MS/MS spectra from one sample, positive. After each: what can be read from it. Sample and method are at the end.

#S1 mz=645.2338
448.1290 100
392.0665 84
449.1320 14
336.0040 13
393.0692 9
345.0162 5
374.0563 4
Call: No annotation. Elutes at 268 s.

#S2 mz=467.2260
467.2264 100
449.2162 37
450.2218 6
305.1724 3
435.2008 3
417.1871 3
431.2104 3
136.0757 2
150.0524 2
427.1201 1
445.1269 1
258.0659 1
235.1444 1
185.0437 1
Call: C22H36NaO9+; most likely C22H36O9 as [M+Na]+. No structure assigned. (p = 0.96). Elutes at 202 s.
Assigned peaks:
  467.2264: precursor
  449.2162: C22H34NaO8+ loss of H2O
  305.1724: C16H26NaO4+

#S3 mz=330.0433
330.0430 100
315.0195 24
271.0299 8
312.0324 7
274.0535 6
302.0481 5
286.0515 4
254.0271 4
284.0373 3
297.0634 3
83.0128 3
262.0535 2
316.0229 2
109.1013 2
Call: C16H12NO5S+; most likely C16H11NO5S as [M+H]+. No structure assigned. (p = 0.95). Elutes at 224 s.
Assigned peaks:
  330.0430: precursor
  315.0195: C15H9NO5S+•
  312.0324: C16H10NO4S+ loss of H2O
  302.0481: C15H12NO4S+ loss of CO
  297.0634: C16H11NO5+•
  284.0373: C15H10NO3S+ loss of CH2O2
  274.0535: C14H12NO3S+ loss of C2O2
  271.0299: C14H9NO3S+•
  254.0271: C14H8NO2S+ loss of C2H4O3
  83.0128: C4H3O2+

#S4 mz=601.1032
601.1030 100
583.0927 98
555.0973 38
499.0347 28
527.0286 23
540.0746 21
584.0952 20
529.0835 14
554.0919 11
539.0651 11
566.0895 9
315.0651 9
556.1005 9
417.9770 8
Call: Ion C18H18FN10O13+; neutral C18H17FN10O13, RDBE 15; structure open. Elutes at 265 s.
Assigned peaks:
  601.1030: precursor
  583.0927: C18H16FN10O12+ loss of H2O
  555.0973: C17H16FN10O11+ loss of CH2O2
  554.0919: C17H15FN10O11+•
  539.0651: C16H12FN10O11+ loss of C2H6O2
  529.0835: C15H14FN10O11+ loss of C3H4O2
  527.0286: C14H8FN10O12+ loss of C4H10O

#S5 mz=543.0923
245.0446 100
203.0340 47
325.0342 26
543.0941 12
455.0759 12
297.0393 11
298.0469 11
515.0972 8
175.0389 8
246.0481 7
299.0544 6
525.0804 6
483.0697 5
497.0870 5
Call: C29H19O11+; most likely C29H18O11 as [M+H]+. No structure assigned. (p = 0.89). Elutes at 305 s.
Assigned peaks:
  543.0941: precursor
  525.0804: C29H17O10+ loss of H2O
  515.0972: C28H19O10+ loss of CO
  497.0870: C28H17O9+ loss of CH2O2
  483.0697: C27H15O9+ loss of C2H4O2
  455.0759: C26H15O8+ loss of C3H4O3
  325.0342: C17H9O7+
  299.0544: C16H11O6+
  298.0469: C16H10O6+•
  297.0393: C16H9O6+
  245.0446: C13H9O5+
  203.0340: C11H7O4+
  175.0389: C10H7O3+

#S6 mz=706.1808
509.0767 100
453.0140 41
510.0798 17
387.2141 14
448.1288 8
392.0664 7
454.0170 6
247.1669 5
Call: C27H31F3N5O14+ fits the precursor and fragments; [M+H]+ of C27H30F3N5O14. Structure not assigned. Elutes at 268 s.
Assigned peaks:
  247.1669: C14H22F3+

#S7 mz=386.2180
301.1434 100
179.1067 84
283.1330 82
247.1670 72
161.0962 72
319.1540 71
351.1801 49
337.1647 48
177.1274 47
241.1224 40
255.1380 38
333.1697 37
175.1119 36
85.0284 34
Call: C19H32NO7+; most likely C19H28O7 as [M+NH4]+. No structure assigned. (p = 0.97). Elutes at 265 s.
Assigned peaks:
  351.1801: C19H27O6+ loss of H2O + NH3
  337.1647: C18H25O6+ loss of CH7NO
  333.1697: C19H25O5+ loss of 2 H2O + NH3
  319.1540: C18H23O5+ loss of CH9NO2
  301.1434: C18H21O4+ loss of CH11NO3
  283.1330: C18H19O3+
  255.1380: C17H19O2+
  241.1224: C16H17O2+
  179.1067: C11H15O2+
  177.1274: C12H17O+
  175.1119: C12H15O+
  161.0962: C11H13O+
  85.0284: C4H5O2+

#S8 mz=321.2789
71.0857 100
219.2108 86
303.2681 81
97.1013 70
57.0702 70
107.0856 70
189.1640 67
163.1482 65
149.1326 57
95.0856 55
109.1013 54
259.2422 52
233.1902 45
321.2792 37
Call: Composition C21H37O2+; not identified further. (p = 0.99). Elutes at 480 s.
Assigned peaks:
  321.2792: precursor
  303.2681: C21H35O+ loss of H2O
  259.2422: C19H31+ loss of C2H6O2
  233.1902: C16H25O+ loss of C5H12O
  219.2108: C16H27+
  189.1640: C14H21+
  163.1482: C12H19+
  149.1326: C11H17+
  109.1013: C8H13+
  107.0856: C8H11+
  97.1013: C7H13+
  95.0856: C7H11+
  71.0857: C5H11+
  57.0702: C4H9+

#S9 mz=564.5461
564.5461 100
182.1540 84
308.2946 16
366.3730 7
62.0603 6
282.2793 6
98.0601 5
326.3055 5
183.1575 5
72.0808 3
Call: Best ion formula, uncertain: C35H70N3O2+. This ion alone may not settle the call. (p = 0.61). Elutes at 543 s.
Assigned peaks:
  564.5461: precursor
  366.3730: C24H48NO+
  326.3055: C20H40NO2+
  308.2946: C20H38NO+
  282.2793: C18H36NO+
  182.1540: C11H20NO+
  98.0601: C5H8NO+
  62.0603: C2H8NO+

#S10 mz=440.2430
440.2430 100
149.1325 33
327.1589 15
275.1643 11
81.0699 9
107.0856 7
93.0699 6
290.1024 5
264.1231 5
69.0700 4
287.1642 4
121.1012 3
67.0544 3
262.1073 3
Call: Best ion formula, uncertain: C26H34NO5+. (p = 0.65). Elutes at 379 s.
Assigned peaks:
  440.2430: precursor
  327.1589: C20H23O4+
  290.1024: C15H16NO5+
  287.1642: C18H23O3+
  275.1643: C17H23O3+
  264.1231: C14H18NO4+
  262.1073: C14H16NO4+
  149.1325: C11H17+
  121.1012: C9H13+
  107.0856: C8H11+
  93.0699: C7H9+
  81.0699: C6H9+
  69.0700: C5H9+
  67.0544: C5H7+

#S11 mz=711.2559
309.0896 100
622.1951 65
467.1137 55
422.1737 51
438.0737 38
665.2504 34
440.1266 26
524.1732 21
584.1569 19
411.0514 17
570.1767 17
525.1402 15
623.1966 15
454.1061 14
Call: C27H43N4O18+ fits the precursor and fragments; [M+H]+ of C27H42N4O18. Structure not assigned. Elutes at 275 s.
Assigned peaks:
  665.2504: C26H41N4O16+ loss of CH2O2
  622.1951: C23H34N4O16+•
  584.1569: C20H30N3O17+
  570.1767: C20H32N3O16+
  525.1402: C15H29N2O18+
  524.1732: C19H30N3O14+
  467.1137: C16H23N2O14+
  454.1061: C15H22N2O14+•
  440.1266: C15H24N2O13+•
  438.0737: C11H20NO17+
  411.0514: C12H15N2O14+
  309.0896: C5H17N4O11+

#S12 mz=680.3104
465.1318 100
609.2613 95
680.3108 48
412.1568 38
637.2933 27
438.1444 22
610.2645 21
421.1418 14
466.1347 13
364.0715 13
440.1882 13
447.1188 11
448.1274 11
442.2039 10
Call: Unassigned. Elutes at 553 s.

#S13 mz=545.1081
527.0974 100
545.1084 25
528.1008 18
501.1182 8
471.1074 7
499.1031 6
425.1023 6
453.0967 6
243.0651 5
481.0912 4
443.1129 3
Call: Composition C29H21O11+; not identified further. (p = 1.00). Elutes at 358 s.
Assigned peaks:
  545.1084: precursor
  527.0974: C29H19O10+ loss of H2O
  501.1182: C28H21O9+ loss of CO2
  499.1031: C28H19O9+ loss of CH2O2
  481.0912: C28H17O8+ loss of CH2O2 + H2O
  471.1074: C27H19O8+ loss of C2H2O3
  453.0967: C27H17O7+ loss of C2H4O4
  425.1023: C26H17O6+
  243.0651: C14H11O4+

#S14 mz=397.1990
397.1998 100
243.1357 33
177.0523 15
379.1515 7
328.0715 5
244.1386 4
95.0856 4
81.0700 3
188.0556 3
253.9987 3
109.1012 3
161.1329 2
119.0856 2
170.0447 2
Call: C22H30NaO5+; most likely C22H30O5 as [M+Na]+. No structure assigned. (p = 0.97). Elutes at 328 s.
Assigned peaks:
  397.1998: precursor
  243.1357: C14H20NaO2+
  177.0523: C8H10NaO3+
  161.1329: C12H17+
  119.0856: C9H11+
  109.1012: C8H13+
  95.0856: C7H11+
  81.0700: C6H9+

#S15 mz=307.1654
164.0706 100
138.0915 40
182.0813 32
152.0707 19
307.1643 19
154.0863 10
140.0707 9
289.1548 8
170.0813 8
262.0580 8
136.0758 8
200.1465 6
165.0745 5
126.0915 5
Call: Composition C16H23N2O4+; not identified further. (p = 0.99). Elutes at 194 s.
Assigned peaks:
  307.1643: precursor
  289.1548: C16H21N2O3+ loss of H2O
  182.0813: C9H12NO3+
  170.0813: C8H12NO3+
  164.0706: C9H10NO2+
  154.0863: C8H12NO2+
  152.0707: C8H10NO2+
  140.0707: C7H10NO2+
  138.0915: C8H12NO+
  136.0758: C8H10NO+
  126.0915: C7H12NO+

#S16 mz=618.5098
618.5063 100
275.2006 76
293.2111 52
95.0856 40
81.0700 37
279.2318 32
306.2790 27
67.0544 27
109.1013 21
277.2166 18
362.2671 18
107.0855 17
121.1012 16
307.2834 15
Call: Best ion formula, uncertain: C38H68NO5+. This ion alone may not settle the call. (p = 0.62). Elutes at 575 s.
Assigned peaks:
  618.5063: precursor
  306.2790: C20H36NO+
  293.2111: C18H29O3+
  279.2318: C18H31O2+
  277.2166: C18H29O2+
  275.2006: C18H27O2+
  121.1012: C9H13+
  109.1013: C8H13+
  107.0855: C8H11+
  95.0856: C7H11+
  81.0700: C6H9+
  67.0544: C5H7+

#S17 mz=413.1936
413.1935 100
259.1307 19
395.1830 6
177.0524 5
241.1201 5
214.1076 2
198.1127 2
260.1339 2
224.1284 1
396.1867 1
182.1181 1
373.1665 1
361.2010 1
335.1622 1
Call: C22H30NaO6+; most likely C22H30O6 as [M+Na]+. No structure assigned. (p = 0.93). Elutes at 252 s.
Assigned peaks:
  413.1935: precursor
  395.1830: C22H28NaO5+ loss of H2O
  259.1307: C14H20NaO3+
  241.1201: C14H18NaO2+
  177.0524: C8H10NaO3+

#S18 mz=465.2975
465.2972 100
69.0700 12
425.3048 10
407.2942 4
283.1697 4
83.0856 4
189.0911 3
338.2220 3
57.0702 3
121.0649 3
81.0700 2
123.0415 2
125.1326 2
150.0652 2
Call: C28H42NaO4+; most likely C28H42O4 as [M+Na]+. No structure assigned. (p = 0.94). Elutes at 499 s.
Assigned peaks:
  465.2972: precursor
  425.3048: C28H41O3+ loss of HNaO
  407.2942: C28H39O2+ loss of H3NaO2
  338.2220: C21H31NaO2+•
  283.1697: C19H23O2+
  189.0911: C12H13O2+
  125.1326: C9H17+
  123.0415: C5H8NaO2+
  121.0649: C8H9O+
  83.0856: C6H11+
  81.0700: C6H9+
  69.0700: C5H9+
  57.0702: C4H9+

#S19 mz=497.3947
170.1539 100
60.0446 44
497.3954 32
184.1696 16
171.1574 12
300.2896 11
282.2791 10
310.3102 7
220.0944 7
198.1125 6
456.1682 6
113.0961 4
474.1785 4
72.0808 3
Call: Best formula C28H52N2O5 as [M+H]+; not identified further. Elutes at 441 s.
Assigned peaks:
  497.3954: precursor
  310.3102: C20H40NO+
  300.2896: C18H38NO2+
  282.2791: C18H36NO+
  198.1125: C10H16NO3+
  184.1696: C11H22NO+
  170.1539: C10H20NO+
  113.0961: C7H13O+
  60.0446: C2H6NO+

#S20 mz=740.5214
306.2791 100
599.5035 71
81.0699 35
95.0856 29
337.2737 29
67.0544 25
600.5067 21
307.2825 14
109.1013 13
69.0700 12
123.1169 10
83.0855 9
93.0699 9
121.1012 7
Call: Lipid PE 34:1 (C39H76NO8P, [M+Na]+); chains and positions are not fixed. This ion alone may not settle the call. (p = 0.91). Elutes at 526 s.
Assigned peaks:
  337.2737: C21H37O3+
  306.2791: C20H36NO+
  123.1169: C9H15+
  121.1012: C9H13+
  109.1013: C8H13+
  95.0856: C7H11+
  93.0699: C7H9+
  83.0855: C6H11+
  81.0699: C6H9+
  69.0700: C5H9+
  67.0544: C5H7+

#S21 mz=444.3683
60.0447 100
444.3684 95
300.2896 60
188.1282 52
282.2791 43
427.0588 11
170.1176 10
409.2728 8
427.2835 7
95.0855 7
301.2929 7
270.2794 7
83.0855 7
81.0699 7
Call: Composition C25H50NO5+; not identified further. (p = 0.94). Elutes at 381 s.
Assigned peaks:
  444.3684: precursor
  300.2896: C18H38NO2+
  282.2791: C18H36NO+
  270.2794: C17H36NO+
  188.1282: C9H18NO3+
  170.1176: C9H16NO2+
  95.0855: C7H11+
  83.0855: C6H11+
  81.0699: C6H9+
  60.0447: C2H6NO+

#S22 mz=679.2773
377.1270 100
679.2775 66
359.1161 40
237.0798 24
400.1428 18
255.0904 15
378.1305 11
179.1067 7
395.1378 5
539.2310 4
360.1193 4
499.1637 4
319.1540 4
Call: No confident match or formula. Elutes at 271 s.

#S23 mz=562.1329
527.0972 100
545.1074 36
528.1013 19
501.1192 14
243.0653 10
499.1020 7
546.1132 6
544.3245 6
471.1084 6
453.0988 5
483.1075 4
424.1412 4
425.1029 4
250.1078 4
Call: C29H24NO11+; most likely C29H20O11 as [M+NH4]+. No structure assigned. (p = 0.99). Elutes at 358 s.
Assigned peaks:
  545.1074: C29H21O11+ loss of NH3
  527.0972: C29H19O10+ loss of H2O + NH3
  501.1192: C28H21O9+ loss of CH3NO2
  499.1020: C28H19O9+ loss of CH5NO2
  483.1075: C28H19O8+ loss of CH5NO3
  471.1084: C27H19O8+ loss of C2H5NO3
  243.0653: C14H11O4+

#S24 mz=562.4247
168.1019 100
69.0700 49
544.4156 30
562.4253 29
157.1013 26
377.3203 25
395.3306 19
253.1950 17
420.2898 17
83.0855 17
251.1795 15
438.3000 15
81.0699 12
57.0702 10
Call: Level 4: C37H56NO3+. Elutes at 565 s.
Assigned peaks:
  562.4253: precursor
  544.4156: C37H54NO2+ loss of H2O
  438.3000: C28H40NO3+
  420.2898: C28H38NO2+
  395.3306: C28H43O+
  377.3203: C28H41+
  253.1950: C19H25+
  251.1795: C19H23+
  168.1019: C9H14NO2+
  157.1013: C12H13+
  83.0855: C6H11+
  81.0699: C6H9+
  69.0700: C5H9+
  57.0702: C4H9+

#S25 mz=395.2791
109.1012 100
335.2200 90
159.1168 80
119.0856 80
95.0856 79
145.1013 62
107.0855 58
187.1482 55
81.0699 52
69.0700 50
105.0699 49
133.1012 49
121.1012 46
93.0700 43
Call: Composition C23H39O5+; not identified further. (p = 1.00). Elutes at 311 s.
Assigned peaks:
  187.1482: C14H19+
  159.1168: C12H15+
  145.1013: C11H13+
  133.1012: C10H13+
  121.1012: C9H13+
  119.0856: C9H11+
  109.1012: C8H13+
  107.0855: C8H11+
  105.0699: C8H9+
  95.0856: C7H11+
  93.0700: C7H9+
  81.0699: C6H9+
  69.0700: C5H9+

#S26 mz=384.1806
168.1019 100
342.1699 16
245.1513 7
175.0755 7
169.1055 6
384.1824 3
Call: Composition C22H26NO5+; not identified further. This ion alone may not settle the call. (p = 0.91). Elutes at 291 s.
Assigned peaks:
  384.1824: precursor
  342.1699: C20H24NO4+ loss of C2H2O
  175.0755: C11H11O2+
  168.1019: C9H14NO2+

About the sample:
Sample origin: Alternaria
Acquired on: Q Exactive
Sample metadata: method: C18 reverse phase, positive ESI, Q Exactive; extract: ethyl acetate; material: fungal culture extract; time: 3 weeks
Project: Chemical and Genetic Fungal Diversity
